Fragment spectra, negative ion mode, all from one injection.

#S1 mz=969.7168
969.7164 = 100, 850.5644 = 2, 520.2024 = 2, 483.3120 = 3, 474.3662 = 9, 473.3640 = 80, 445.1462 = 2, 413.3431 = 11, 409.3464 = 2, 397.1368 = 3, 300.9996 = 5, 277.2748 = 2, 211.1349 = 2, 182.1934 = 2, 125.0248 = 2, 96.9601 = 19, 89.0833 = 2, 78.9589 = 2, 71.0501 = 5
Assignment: Not annotated. Collision energy 27.5.

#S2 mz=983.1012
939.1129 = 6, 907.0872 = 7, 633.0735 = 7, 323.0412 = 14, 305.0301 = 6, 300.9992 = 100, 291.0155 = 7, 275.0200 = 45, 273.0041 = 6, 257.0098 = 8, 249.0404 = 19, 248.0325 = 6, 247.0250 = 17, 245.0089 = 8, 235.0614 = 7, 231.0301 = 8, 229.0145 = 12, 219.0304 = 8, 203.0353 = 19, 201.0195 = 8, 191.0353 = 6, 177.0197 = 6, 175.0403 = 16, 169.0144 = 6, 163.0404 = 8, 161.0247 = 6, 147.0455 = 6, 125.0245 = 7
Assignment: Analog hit: Chebulagic acid | O=C(O)CC1C(=O)OC2C3COC(=O)c4cc(O)c(O)c(O)c4-c4c(cc(O)c(O)c4O)C(=O)OC2C(OC(=O)c2cc(O)c(O)c4c2C1C(O)C(=O)O4)C(OC(=O)c1cc(O)c(O)c(O)c1)O3 | [M-H]- | delta +30.0106 | +CH2O. Ion C42H31O28-, neutral C42H32O28. The scaffold is a hypothesis. Collision energy 27.5.
Peaks: 323.0412 C14H11O9- | 305.0301 C14H9O8- | 291.0155 C13H7O8- | 275.0200 C13H7O7- | 249.0404 C12H9O6- | 247.0250 C12H7O6- | 235.0614 C12H11O5- | 231.0301 C12H7O5- | 219.0304 C11H7O5- | 203.0353 C11H7O4- | 191.0353 C10H7O4- | 177.0197 C9H5O4- | 175.0403 C10H7O3- | 169.0144 C7H5O5- | 163.0404 C9H7O3- | 147.0455 C9H7O2- | 125.0245 C6H5O3-

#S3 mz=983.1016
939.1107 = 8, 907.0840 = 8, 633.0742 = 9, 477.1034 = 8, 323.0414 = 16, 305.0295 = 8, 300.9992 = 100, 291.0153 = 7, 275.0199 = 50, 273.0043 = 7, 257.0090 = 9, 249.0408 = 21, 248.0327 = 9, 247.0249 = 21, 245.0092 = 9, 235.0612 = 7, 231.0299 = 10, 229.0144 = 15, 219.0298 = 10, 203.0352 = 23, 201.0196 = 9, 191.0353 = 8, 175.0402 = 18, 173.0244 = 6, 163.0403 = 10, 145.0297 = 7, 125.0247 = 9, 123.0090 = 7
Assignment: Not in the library, but it fragments like Chebulagic acid (O=C(O)CC1C(=O)OC2C3COC(=O)c4cc(O)c(O)c(O)c4-c4c(cc(O)c(O)c4O)C(=O)OC2C(OC(=O)c2cc(O)c(O)c4c2C1C(O)C(=O)O4)C(OC(=O)c1cc(O)c(O)c(O)c1)O3) offset by +30.0106 = +CH2O. Formula C42H32O28, [M-H]-. The formula is firmer than the structure. Collision energy 27.5.
Peaks: 323.0414 C14H11O9- | 291.0153 C13H7O8- | 275.0199 C13H7O7- | 249.0408 C12H9O6- | 247.0249 C12H7O6- | 235.0612 C12H11O5- | 231.0299 C12H7O5- | 219.0298 C11H7O5- | 203.0352 C11H7O4- | 191.0353 C10H7O4- | 175.0402 C10H7O3- | 163.0403 C9H7O3- | 145.0297 C9H5O2- | 125.0247 C6H5O3-

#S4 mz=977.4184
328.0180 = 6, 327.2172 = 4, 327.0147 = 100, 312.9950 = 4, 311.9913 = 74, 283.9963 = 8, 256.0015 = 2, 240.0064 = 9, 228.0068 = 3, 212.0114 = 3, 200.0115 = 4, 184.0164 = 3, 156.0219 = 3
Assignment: Not annotated. Collision energy 27.5.

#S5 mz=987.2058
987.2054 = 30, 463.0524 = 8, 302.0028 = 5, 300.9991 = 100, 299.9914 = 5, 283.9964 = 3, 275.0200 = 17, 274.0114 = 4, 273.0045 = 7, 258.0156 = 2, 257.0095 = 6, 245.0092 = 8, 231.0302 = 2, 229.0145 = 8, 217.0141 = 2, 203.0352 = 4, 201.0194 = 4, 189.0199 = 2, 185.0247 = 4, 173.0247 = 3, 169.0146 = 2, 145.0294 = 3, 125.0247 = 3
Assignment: The ion is C44H43O26-. Likely class: Tannins. Estimated probability 0.91. Collision energy 27.5.
Peaks: 987.2054 precursor | 463.0524 C20H15O13- | 275.0200 C13H7O7-

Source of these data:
Source given for the study: Punica granatum
Instrument: Q Exactive
Project: Reference metabolome of Punica granatum, several tissues, redundant spectra removed
